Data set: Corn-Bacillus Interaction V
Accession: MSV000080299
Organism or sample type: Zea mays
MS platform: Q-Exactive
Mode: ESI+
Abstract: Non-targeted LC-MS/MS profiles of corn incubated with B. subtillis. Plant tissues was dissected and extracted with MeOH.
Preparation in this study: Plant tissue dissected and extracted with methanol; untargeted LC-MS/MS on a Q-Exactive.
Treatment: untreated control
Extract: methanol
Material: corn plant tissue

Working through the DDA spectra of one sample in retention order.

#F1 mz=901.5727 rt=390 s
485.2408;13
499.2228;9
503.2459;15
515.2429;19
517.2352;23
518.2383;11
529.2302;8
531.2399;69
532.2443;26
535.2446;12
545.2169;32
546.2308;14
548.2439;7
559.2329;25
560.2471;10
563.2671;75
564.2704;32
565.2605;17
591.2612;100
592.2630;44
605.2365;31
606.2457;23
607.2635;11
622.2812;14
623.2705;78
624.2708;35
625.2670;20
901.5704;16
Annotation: No confident match or formula.

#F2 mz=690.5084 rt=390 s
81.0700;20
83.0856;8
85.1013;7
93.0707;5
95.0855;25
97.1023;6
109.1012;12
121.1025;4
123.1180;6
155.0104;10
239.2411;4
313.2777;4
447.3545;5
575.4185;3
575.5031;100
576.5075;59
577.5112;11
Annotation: The ion is C37H73NO8P+. Likely class: Glycerophospholipids.
Peaks:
155.0104 C3H8O5P+
109.1012 C8H13+
95.0855 C7H11+
93.0707 C7H9+
85.1013 C6H13+
83.0856 C6H11+
81.0700 C6H9+

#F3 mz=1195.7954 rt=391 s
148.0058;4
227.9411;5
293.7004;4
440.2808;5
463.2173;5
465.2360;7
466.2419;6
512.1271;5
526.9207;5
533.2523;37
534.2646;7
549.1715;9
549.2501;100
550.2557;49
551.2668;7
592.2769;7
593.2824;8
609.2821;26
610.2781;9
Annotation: No confident match or formula.

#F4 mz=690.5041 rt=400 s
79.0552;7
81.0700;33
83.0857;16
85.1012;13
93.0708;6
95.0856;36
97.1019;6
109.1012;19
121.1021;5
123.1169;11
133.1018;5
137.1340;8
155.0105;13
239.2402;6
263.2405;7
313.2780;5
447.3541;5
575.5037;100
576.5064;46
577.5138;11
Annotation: The ion is C37H73NO8P+. Likely class: Glycerophospholipids.
Peaks:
155.0105 C3H8O5P+
133.1018 C10H13+
123.1169 C9H15+
121.1021 C9H13+
109.1012 C8H13+
97.1019 C7H13+
95.0856 C7H11+
93.0708 C7H9+
85.1012 C6H13+
83.0857 C6H11+
81.0700 C6H9+
79.0552 C6H7+

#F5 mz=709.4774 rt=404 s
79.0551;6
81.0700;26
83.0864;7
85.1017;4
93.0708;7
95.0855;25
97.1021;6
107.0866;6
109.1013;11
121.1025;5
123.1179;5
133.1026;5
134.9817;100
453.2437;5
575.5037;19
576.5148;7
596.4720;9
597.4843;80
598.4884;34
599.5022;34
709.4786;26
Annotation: Likely formula C38H71O8P ([M+Na]+, ion C38H71NaO8P+). Likely class: Glycerophospholipids.
Possible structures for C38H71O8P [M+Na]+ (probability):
0.30 CCCCCC=CCC=CCCCCCCCC(=O)OC(COC(=O)CCCCCCCCCCCCCCC)COP(=O)(O)OC
0.05 CCCCCC=CCC=CCCCCCCCC(=O)OCC(COP(=O)(O)OC)OC(=O)CCCCCCCCCCCCCCC (in silico)
0.04 CCCCCCC=CCC=CCCCCCCCC(=O)OC(COC(=O)CCCCCCCCCCCCCC)COP(=O)(O)OC
0.03 CCCCCC=CCC=CCCCCCCCCCC(=O)OC(COC(=O)CCCCCCCCCCCCC)COP(=O)(O)OC
0.58 none of these
Peaks:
709.4786 C38H71NaO8P+ (precursor)
599.5022 C37H68NaO4+
134.9817 CH5NaO4P+
109.1013 C8H13+
97.1021 C7H13+
95.0855 C7H11+
93.0708 C7H9+
83.0864 C6H11+
81.0700 C6H9+
79.0551 C6H7+

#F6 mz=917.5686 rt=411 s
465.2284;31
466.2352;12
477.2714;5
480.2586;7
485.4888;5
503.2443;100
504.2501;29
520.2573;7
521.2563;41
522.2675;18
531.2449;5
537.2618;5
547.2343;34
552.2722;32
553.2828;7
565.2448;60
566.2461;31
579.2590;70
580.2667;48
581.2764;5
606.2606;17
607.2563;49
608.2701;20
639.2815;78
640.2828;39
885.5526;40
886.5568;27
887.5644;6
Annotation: Unassigned.

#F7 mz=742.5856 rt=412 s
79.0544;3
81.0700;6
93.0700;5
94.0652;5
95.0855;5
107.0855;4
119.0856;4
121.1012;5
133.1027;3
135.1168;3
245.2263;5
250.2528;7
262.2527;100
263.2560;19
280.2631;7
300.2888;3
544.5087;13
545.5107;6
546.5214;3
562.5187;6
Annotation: [M+H]+ of HexCer 36:2;O3, C42H79NO9.
Peaks:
562.5187 C36H68NO3+
544.5087 C36H66NO2+
280.2631 C18H34NO+
262.2527 C18H32N+
250.2528 C17H32N+
245.2263 C18H29+
121.1012 C9H13+
119.0856 C9H11+
95.0855 C7H11+
94.0652 C6H8N+
93.0700 C7H9+
81.0700 C6H9+

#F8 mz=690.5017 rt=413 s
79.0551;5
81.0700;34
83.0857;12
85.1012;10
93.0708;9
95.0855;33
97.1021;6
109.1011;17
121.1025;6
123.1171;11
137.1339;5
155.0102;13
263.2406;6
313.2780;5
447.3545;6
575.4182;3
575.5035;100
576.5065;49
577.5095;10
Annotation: The ion is C37H73NO8P+. Likely class: Glycerophospholipids.
Peaks:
155.0102 C3H8O5P+
123.1171 C9H15+
109.1011 C8H13+
97.1021 C7H13+
95.0855 C7H11+
93.0708 C7H9+
85.1012 C6H13+
83.0857 C6H11+
81.0700 C6H9+
79.0551 C6H7+

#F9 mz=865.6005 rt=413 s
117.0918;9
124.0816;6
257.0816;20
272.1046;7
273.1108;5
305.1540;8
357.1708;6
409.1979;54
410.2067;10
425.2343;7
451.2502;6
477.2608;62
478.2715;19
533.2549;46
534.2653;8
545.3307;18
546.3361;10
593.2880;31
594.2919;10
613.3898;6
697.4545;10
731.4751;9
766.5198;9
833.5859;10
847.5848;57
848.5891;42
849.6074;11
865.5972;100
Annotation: No confident match or formula.

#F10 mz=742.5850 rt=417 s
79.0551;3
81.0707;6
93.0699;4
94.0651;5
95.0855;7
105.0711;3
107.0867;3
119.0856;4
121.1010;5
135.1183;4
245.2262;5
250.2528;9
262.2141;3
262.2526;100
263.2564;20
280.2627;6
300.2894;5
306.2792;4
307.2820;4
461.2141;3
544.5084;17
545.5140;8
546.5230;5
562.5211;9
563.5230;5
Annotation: [M+H]+ of HexCer 36:2;O3, C42H79NO9.
Peaks:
562.5211 C36H68NO3+
546.5230 C36H68NO2+
544.5084 C36H66NO2+
306.2792 C20H36NO+
300.2894 C18H38NO2+
280.2627 C18H34NO+
262.2526 C18H32N+
250.2528 C17H32N+
245.2262 C18H29+
121.1010 C9H13+
119.0856 C9H11+
95.0855 C7H11+
94.0651 C6H8N+
81.0707 C6H9+
